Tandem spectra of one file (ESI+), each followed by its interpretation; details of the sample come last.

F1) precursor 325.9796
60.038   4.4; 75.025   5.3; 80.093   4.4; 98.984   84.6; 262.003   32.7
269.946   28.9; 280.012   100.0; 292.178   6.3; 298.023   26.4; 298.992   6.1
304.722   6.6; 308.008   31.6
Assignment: No confident match or formula. RT 7.4 min.

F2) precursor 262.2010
67.929   5.3; 71.049   10.3 <C4H7O+>; 80.055   6.9; 85.065   10.2 <C5H9O+>; 99.044   12.4 <C5H7O2+>
108.884   5.8; 109.101   62.9 <C8H13+>; 121.100   7.0 <C9H13+>; 123.080   24.8 <C8H11O+>; 125.096   34.0 <C8H13O+>
127.112   7.8 <C8H15O+>; 133.102   13.1 <C10H13+>; 139.870   5.6; 139.942   5.6; 151.111   48.0 <C10H15O+>
153.092   13.0; 173.133   10.2 <C13H17+ (loss of H11NO4)>; 185.111   7.6; 191.034   26.8; 191.143   39.0 <C13H19O+ (loss of H9NO3)>
209.153   100.0 <C13H21O2+ (loss of 2 H2O + NH3)>; 227.164   30.3 <C13H23O3+ (loss of H2O + NH3)>
Assignment: Ion C13H28NO4+, likely [M+NH4]+ of C13H24O4; structure open. RT 8.4 min.

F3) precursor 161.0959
55.054   25.0 <C4H7+>; 57.070   39.3 <C4H9+>; 73.028   5.2; 73.065   3.5; 75.026   4.5
79.054   3.8; 82.013   7.9; 83.085   4.2; 84.959   5.1; 85.028   3.5
89.059   52.8; 97.064   3.4; 105.033   100.0 <C7H5O+ (loss of C4H8)>; 106.037   6.2; 107.085   4.1 <C8H11+ (loss of C3H2O)>
113.963   4.0; 117.070   5.6 <C9H9+ (loss of C2H4O)>; 121.065   17.8 <C8H9O+ (loss of C3H4)>; 121.957   7.2; 122.961   4.3
131.049   8.2 <C9H7O+ (loss of C2H6)>; 145.017   3.9; 145.065   32.6 <C10H9O+ (loss of CH4)>
Assignment: Composition C11H13O+; not identified further. RT 8.8 min.

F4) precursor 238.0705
55.055   3.1 <C4H7+>; 59.049   18.0 <C3H7O+>; 62.931   3.1; 81.069   3.0 <C6H9+>; 83.049   42.5 <C5H7O+>
83.085   3.1; 87.044   4.3 <C4H7O2+>; 92.967   3.3; 95.049   5.0 <C6H7O+>; 105.034   46.7 <C7H5O+>
113.060   7.7 <C6H9O2+>; 113.941   3.8; 126.018   28.8 <C5H4NO3+>; 147.163   3.1; 163.075   43.7 <C10H11O2+ (loss of CHNO3)>
165.054   5.7 <C9H9O3+ (loss of C2H3NO2)>; 193.049   16.9 <C10H9O4+ (loss of CH3NO)>; 221.046   6.2; 222.075   12.6; 238.070   100.0 <C11H12NO5+ (precursor)>
Assignment: Ion C11H12NO5+, likely [M+H]+ of C11H11NO5; structure open. RT 8.8 min.

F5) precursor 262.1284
69.957   1.4; 97.101   3.2; 107.085   2.0; 117.069   1.9; 125.096   6.7 <C8H13O+>
135.080   9.7 <C9H11O+>; 157.049   2.0; 163.075   9.2 <C10H11O2+ (loss of CH9NO4)>; 171.101   3.6; 191.070   100.0 <C11H11O3+ (loss of H9NO3)>
192.073   3.2; 209.080   56.1 <C11H13O4+ (loss of 2 H2O + NH3)>; 210.084   3.6; 227.091   14.0 <C11H15O5+ (loss of H2O + NH3)>; 227.127   2.7
Assignment: Ion C11H20NO6+, likely [M+NH4]+ of C11H16O6; structure open. RT 8.9 min.

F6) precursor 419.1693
57.070   3.2; 75.026   7.5; 80.000   4.0; 117.070   7.8 <C9H9+>; 145.064   48.2 <C10H9O+>
149.023   19.6; 150.923   4.2; 159.081   5.0; 161.060   3.7 <C10H9O2+>; 167.070   50.7 <C9H11O3+>
173.060   77.7 <C11H9O2+>; 174.064   5.1; 176.942   4.1; 187.075   7.1 <C12H11O2+>; 190.062   23.9 <C11H10O3+•>
203.071   8.8 <C12H11O3+>; 205.086   100.0 <C12H13O3+>; 217.085   85.4 <C13H13O3+>; 245.134   5.2; 247.096   9.1
315.087   19.8 <C17H15O6+>; 323.126   5.2; 330.109   43.5 <C18H18O6+•>; 358.234   4.1; 367.686   4.9
Assignment: C22H26O8, [M+H]+: syringaresinol or an isomer (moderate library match). COc1cc(C2OCC3C(c4cc(OC)c(O)c(OC)c4)OCC23)cc(OC)c1O. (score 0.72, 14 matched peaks). RT 9.0 min.

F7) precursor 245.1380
55.054   16.0 <C4H7+>; 57.034   4.6 <C3H5O+>; 67.054   15.8 <C5H7+>; 69.033   6.6 <C4H5O+>; 69.070   5.3 <C5H9+>
75.026   4.5; 79.054   7.7 <C6H7+>; 81.070   8.0 <C6H9+>; 83.085   16.2 <C6H11+>; 93.070   5.8 <C7H9+>
97.101   89.4 <C7H13+>; 107.085   24.3 <C8H11+>; 109.101   3.6; 111.081   4.7 <C7H11O+>; 125.096   100.0 <C8H13O+>
126.100   3.3; 135.080   17.2 <C9H11O+>; 153.091   6.8 <C9H13O2+ (loss of C3H8O3)>; 171.101   62.9 <C9H15O3+ (loss of C3H6O2)>; 189.112   6.9 <C9H17O4+ (loss of C3H4O)>
191.070   23.4; 227.128   37.6 <C12H19O4+ (loss of H2O)>; 245.137   37.2 <C12H21O5+ (precursor)>
Assignment: Composition C12H21O5+; not identified further. RT 9.1 min.

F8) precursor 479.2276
107.049   100.0 <C7H7O+>; 108.052   2.1; 112.079   1.2; 121.064   1.5; 131.049   1.9
133.064   24.9 <C9H9O+>; 145.065   5.0 <C10H9O+>; 147.080   12.6 <C10H11O+>; 149.059   2.5; 157.065   1.7
161.096   3.0; 173.060   1.6; 173.095   1.6; 187.111   22.4 <C13H15O+>
Assignment: Composition C25H35O9+; not identified further. RT 9.3 min.

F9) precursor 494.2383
107.049   100.0 <C7H7O+>; 108.052   3.4; 121.065   2.4 <C8H9O+>; 133.065   84.4 <C9H9O+>; 134.068   4.0
149.060   2.9 <C9H9O2+>; 177.091   10.4 <C11H13O2+>; 191.106   9.9 <C12H15O2+>; 297.148   2.7 <C19H21O3+>
Assignment: Level 2: 1,7-bis(4-hydroxyphenyl)-5-[(2R,3R,4S,5S,6R)-3,4,5-trihydroxy-6-(hydroxymethyl)oxan-2-yl]oxyheptan-3-one | C25H32O9 | [M+NH4]+ | O=C(CCc1ccc(O)cc1)CC(CCc1ccc(O)cc1)OC1OC(CO)C(O)C(O)C1O No standard was run, so an isomer is possible. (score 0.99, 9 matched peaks). RT 9.4 min.

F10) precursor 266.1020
69.033   12.0 <C4H5O+>; 98.984   11.7; 107.049   7.7 <C7H7O+>; 113.059   6.6 <C6H9O2+>; 137.824   6.9
153.017   6.0; 163.998   8.8; 167.070   100.0 <C9H11O3+ (loss of C4H5NO2)>; 177.090   48.9 <C11H13O2+ (loss of C2H3NO3)>; 178.049   9.3 <C9H8NO3+ (loss of C4H8O2)>
178.094   11.4; 189.090   6.8 <C12H13O2+ (loss of CH3NO3)>; 206.045   13.0 <C10H8NO4+ (loss of C3H8O)>; 210.076   48.4 <C10H12NO4+ (loss of C3H4O)>; 211.060   13.7 <C10H11O5+ (loss of C3H5N)>
238.072   34.6 <C11H12NO5+ (loss of C2H4)>; 266.102   43.0 <C13H16NO5+ (precursor)>
Assignment: Composition C13H16NO5+; not identified further. RT 9.5 min.

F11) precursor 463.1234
155.034   4.4 <C7H7O4+>; 186.222   4.8; 207.066   6.4 <C11H11O4+>; 233.044   21.6 <C12H9O5+>; 245.044   26.8 <C13H9O5+>
249.075   6.0 <C13H13O5+>; 271.022   11.0; 273.075   20.2 <C15H13O5+>; 287.055   22.8 <C15H11O6+>; 291.087   3.9
295.061   3.9; 297.075   21.6 <C17H13O5+>; 311.054   17.3 <C17H11O6+>; 315.085   22.6 <C17H15O6+>; 323.054   18.1
329.065   10.6 <C17H13O7+>; 339.085   12.5 <C19H15O6+>; 341.064   27.2 <C18H13O7+>; 343.081   9.6 <C18H15O7+>; 357.095   11.2
359.075   8.6 <C18H15O8+>; 361.090   5.1; 369.059   19.5 <C19H13O8+ (loss of C3H10O3)>; 381.096   15.2 <C21H17O7+ (loss of CH6O4)>; 387.070   100.0 <C19H15O9+ (loss of C3H8O2)>
388.074   10.6; 399.106   13.3 <C21H19O8+ (loss of CH2O2 + H2O)>; 405.081   17.6 <C19H17O10+ (loss of C3H6O)>
Assignment: Composition C22H23O11+; not identified further. RT 9.6 min.

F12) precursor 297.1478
105.070   3.8; 107.049   31.6 <C7H7O+>; 109.065   3.1; 113.963   2.7; 131.049   45.4 <C9H7O+>
132.057   23.4 <C9H8O+•>; 133.065   100.0 <C9H9O+>; 134.068   4.8; 149.023   7.3 <C8H5O3+>; 159.080   5.4 <C11H11O+>
199.074   20.7 <C13H11O2+ (loss of C6H10O)>; 211.075   18.7 <C14H11O2+ (loss of C5H10O)>; 214.917   3.3; 219.064   3.2; 223.076   3.2
225.090   6.1 <C15H13O2+ (loss of C4H8O)>; 237.091   21.5 <C16H13O2+ (loss of C3H8O)>; 279.137   13.8 <C19H19O2+ (loss of H2O)>
Assignment: Ion C19H21O3+, likely [M+H]+ of C19H20O3; structure open. RT 9.6 min.
Ranked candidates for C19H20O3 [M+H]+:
9% acerogenin C, O=C1CCCCc2ccc(O)c(c2)Oc2ccc(cc2)CC1
5% Acerogenin L, O=C1CCCCc2ccc(cc2)Oc2cc(ccc2O)CC1
86% something else

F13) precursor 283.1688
65.901   1.7; 79.927   2.6; 107.049   100.0 <C7H7O+>; 108.052   2.2; 112.899   2.0
133.064   10.9 <C9H9O+>; 135.117   3.7; 144.088   2.0; 147.080   4.0 <C10H11O+>; 161.096   2.3
189.128   4.5 <C13H17O+ (loss of C6H6O)>; 195.924   2.1; 213.890   2.2; 237.039   14.3; 264.709   2.2
Assignment: Composition C19H23O2+; not identified further. RT 9.7 min.
Ranked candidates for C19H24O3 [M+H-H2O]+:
10% Centrolobol, Oc1ccc(CCCCC(O)CCc2ccc(O)cc2)cc1
90% something else

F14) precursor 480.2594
85.028   5.6 <C4H5O2+>; 97.028   2.6 <C5H5O2+>; 107.049   100.0 <C7H7O+>; 108.053   4.6; 121.064   1.4 <C8H9O+>
127.039   1.2 <C6H7O3+>; 131.049   1.5 <C9H7O+>; 133.065   7.7 <C9H9O+>; 147.080   9.8 <C10H11O+>; 189.127   33.7 <C13H17O+>
190.130   2.0; 265.159   2.3; 269.177   1.3; 281.169   1.2; 283.168   13.9 <C19H23O2+>
284.306   1.4; 323.081   1.3
Assignment: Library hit: 2-[1,7-bis(4-hydroxyphenyl)heptan-3-yloxy]-6-(hydroxymethyl)oxane-3,4,5-triol; C25H34O8; [M+NH4]+; OCC1OC(OC(CCCCc2ccc(O)cc2)CCc2ccc(O)cc2)C(O)C(O)C1O. A positional isomer or stereoisomer could give the same spectrum. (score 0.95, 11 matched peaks). RT 9.8 min.

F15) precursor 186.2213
55.935   1.9; 57.070   38.7 <C4H9+>; 67.054   2.3; 69.045   9.1; 71.049   2.6
71.086   21.9 <C5H11+>; 75.026   4.9; 79.054   1.3; 81.070   5.0; 83.085   1.2
84.959   1.6; 85.101   9.0 <C6H13+>; 93.070   5.1; 95.085   4.9; 100.957   2.3
101.964   4.8; 107.086   1.6; 109.064   1.4; 109.101   5.5; 117.959   1.4
119.975   1.5; 123.117   5.2; 133.101   1.9; 145.058   4.0; 145.930   2.5
167.100   5.0; 169.158   7.4; 186.221   100.0 <C12H28N+ (precursor)>
Assignment: Composition C12H28N+; not identified further. Likely class: Organonitrogen compounds. RT 9.8 min.

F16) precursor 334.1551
62.054   2.8; 78.910   3.0; 107.049   74.6 <C7H7O+>; 130.065   100.0 <C9H8N+>; 131.068   3.8
133.065   4.5 <C9H9O+>; 147.080   5.2 <C10H11O+>; 186.222   14.9; 187.111   8.8 <C13H15O+>; 215.131   3.9
233.045   25.5; 250.026   3.8
Assignment: Ion C20H20N3O2+, likely [M+H]+ of C20H19N3O2; structure open. RT 9.8 min.

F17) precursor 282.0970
107.049   31.5 <C7H7O+>; 119.867   2.9; 120.044   3.1; 133.065   17.2 <C9H9O+>; 147.080   10.3 <C10H11O+>
149.023   3.0; 150.026   4.6; 151.028   4.2; 151.092   2.9; 152.070   3.1
187.111   4.8; 208.060   26.4 <C10H10NO4+ (loss of C3H6O2)>; 226.070   100.0 <C10H12NO5+ (loss of C3H4O)>; 227.074   4.9; 237.761   2.9
240.084   2.5
Assignment: Tentative composition C13H16NO6+. RT 9.9 min.

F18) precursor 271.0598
59.954   0.6; 95.086   0.9; 137.023   17.0 <C7H5O3+>; 149.024   0.9; 161.023   1.0 <C9H5O3+>
177.006   0.8; 181.064   1.1; 215.070   11.2 <C13H11O3+ (loss of C2O2)>; 216.073   0.9; 225.054   8.6 <C14H9O3+ (loss of CH2O2)>
230.211   1.2; 243.066   5.6; 253.049   4.4 <C15H9O4+ (loss of H2O)>; 271.060   100.0 <C15H11O5+ (precursor)>
Assignment: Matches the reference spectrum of sulfuretin. Formula C15H10O5, ion [M+H]+, structure O=C1C(=Cc2ccc(O)c(O)c2)Oc2cc(O)ccc21. Could also be 7,3',4'-Trihydroxyflavone (O=c1cc(-c2ccc(O)c(O)c2)oc2cc(O)ccc12). Class: Aurone flavonoids. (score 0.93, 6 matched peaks). RT 10.0 min.

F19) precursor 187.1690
57.070   20.0 <C4H9+>; 67.054   15.7 <C5H7+>; 69.045   47.2; 71.049   24.4 <C4H7O+>; 75.026   24.0
81.070   20.5 <C6H9+>; 85.065   3.6; 93.070   3.8; 95.085   39.7 <C7H11+ (loss of C4H12O2)>; 100.957   3.8
101.964   8.4; 105.954   4.3; 107.086   4.3 <C8H11+ (loss of C3H12O2)>; 109.101   24.7 <C8H13+ (loss of C3H10O2)>; 116.951   5.1
119.975   5.5; 123.116   5.7 <C9H15+ (loss of C2H8O2)>; 132.989   3.4; 145.059   24.1; 155.168   4.0
169.159   100.0 <C11H21O+ (loss of H2O)>; 173.084   14.9
Assignment: Ion C11H23O2+, likely [M+H]+ of C11H22O2; structure open. RT 10.1 min.

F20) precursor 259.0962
80.048   2.7; 101.059   2.9 <C5H9O2+>; 121.100   2.7; 149.852   2.7; 170.166   3.0
201.230   2.8; 227.071   15.0 <C14H11O3+ (loss of CH4O)>; 229.050   5.1 <C13H9O4+ (loss of C2H6)>; 259.096   100.0 <C15H15O4+ (precursor)>
Assignment: Composition C15H15O4+; not identified further. RT 10.7 min.
Ranked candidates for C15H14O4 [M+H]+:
12% 9-methoxy-8,8-dimethylpyrano[2,3-f]chromen-2-one, COC1=Cc2c(ccc3ccc(=O)oc23)OC1(C)C
6% Archangin, COC(C)(C)c1cc2c(ccc3ccc(=O)oc32)o1
5% 6-methoxy-8,8-dimethyl-2H,8H-pyrano[3,2-g]chromen-2-one, COC1=CC(C)(C)Oc2cc3oc(=O)ccc3cc21
77% something else

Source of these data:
The study covers: Aspergillaceae sp., Meruliaceae sp.
Instrument: Q Exactive Plus
Study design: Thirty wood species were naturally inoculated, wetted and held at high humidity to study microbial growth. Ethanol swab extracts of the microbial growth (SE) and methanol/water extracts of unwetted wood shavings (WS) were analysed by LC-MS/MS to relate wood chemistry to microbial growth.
Method: reverse phase LC-MS/MS, Q Exactive Plus
Extract: ethanol swab extract
Material: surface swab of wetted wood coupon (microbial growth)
Study: Microbial and metabolic succession on common building materials under high humidity conditions
